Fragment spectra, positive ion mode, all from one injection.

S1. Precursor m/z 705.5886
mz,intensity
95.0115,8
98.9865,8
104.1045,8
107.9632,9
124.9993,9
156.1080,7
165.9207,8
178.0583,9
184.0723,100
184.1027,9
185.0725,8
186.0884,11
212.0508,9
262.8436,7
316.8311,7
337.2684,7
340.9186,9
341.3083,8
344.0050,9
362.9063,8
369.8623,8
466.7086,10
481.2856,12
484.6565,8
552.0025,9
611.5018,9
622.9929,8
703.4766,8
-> Lipid: SM 34:0;O2 (C39H81N2O6P, [M+H]+). Sum composition; the individual chains are not resolved. Observed at 12.8 min.
Peak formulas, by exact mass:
- 95.0115 = C5H3O2+
- 124.9993 = C2H6O4P+
- 184.0723 = C5H15NO4P+
- 186.0884 = C5H17NO4P+

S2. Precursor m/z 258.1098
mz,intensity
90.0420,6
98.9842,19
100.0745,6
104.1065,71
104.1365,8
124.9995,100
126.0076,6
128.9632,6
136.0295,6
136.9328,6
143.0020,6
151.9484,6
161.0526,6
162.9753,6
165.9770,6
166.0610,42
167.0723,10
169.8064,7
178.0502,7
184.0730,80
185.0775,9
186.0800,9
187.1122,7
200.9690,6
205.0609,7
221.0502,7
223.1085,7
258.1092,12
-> Composition C8H21NO6P+; not identified further. Likely class: Glycerophospholipids. Estimated probability 1.00. Observed at 0.3 min.
Peak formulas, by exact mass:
- 98.9842 = H4O4P+
- 100.0745 = C5H10NO+
- 104.1065 = C5H14NO+
- 124.9995 = C2H6O4P+
- 166.0610 = C5H13NO3P+ (loss of C3H8O3)
- 184.0730 = C5H15NO4P+ (loss of C3H6O2)
- 205.0609 = C8H14O4P+ (loss of 2 H2O + NH3)
- 258.1092 = precursor

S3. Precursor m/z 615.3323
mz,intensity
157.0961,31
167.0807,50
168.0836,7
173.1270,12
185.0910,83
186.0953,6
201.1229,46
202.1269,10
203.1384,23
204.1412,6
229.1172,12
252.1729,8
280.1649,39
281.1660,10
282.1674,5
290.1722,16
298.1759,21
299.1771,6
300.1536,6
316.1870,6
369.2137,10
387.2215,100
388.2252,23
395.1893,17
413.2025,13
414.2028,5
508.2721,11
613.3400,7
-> Likely formula C27H46N6O10 ([M+H]+, ion C27H47N6O10+). Likely class: Polypeptides. Estimated probability 0.98. Observed at 4.0 min.
Peak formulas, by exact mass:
- 157.0961 = C7H13N2O2+
- 167.0807 = C8H11N2O2+
- 173.1270 = C8H17N2O2+
- 185.0910 = C8H13N2O3+
- 201.1229 = C9H17N2O3+
- 203.1384 = C9H19N2O3+
- 252.1729 = C18H22N+
- 280.1649 = C14H22N3O3+
- 298.1759 = C14H24N3O4+
- 300.1536 = C13H22N3O5+
- 316.1870 = C14H26N3O5+
- 413.2025 = C18H29N4O7+

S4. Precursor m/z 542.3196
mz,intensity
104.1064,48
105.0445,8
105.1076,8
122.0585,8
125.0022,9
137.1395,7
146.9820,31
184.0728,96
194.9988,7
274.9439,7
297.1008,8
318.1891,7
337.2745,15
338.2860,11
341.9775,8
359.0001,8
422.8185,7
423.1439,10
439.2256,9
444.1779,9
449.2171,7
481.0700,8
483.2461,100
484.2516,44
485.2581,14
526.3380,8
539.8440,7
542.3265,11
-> Composition C26H50NNaO7P+; not identified further. Likely class: Glycerophospholipids. Estimated probability 0.97. Observed at 8.5 min.
Peak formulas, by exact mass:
- 104.1064 = C5H14NO+
- 146.9820 = C2H5NaO4P+
- 337.2745 = C21H37O3+
- 338.2860 = C24H36N+
- 483.2461 = C23H41NaO7P+ (loss of C3H9N)
- 542.3265 = precursor

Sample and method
Organism: Homo sapiens
Mass spectrometer: maXis
Material: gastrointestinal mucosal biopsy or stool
Method: aqueous extract, maXis
Project: Human dataset
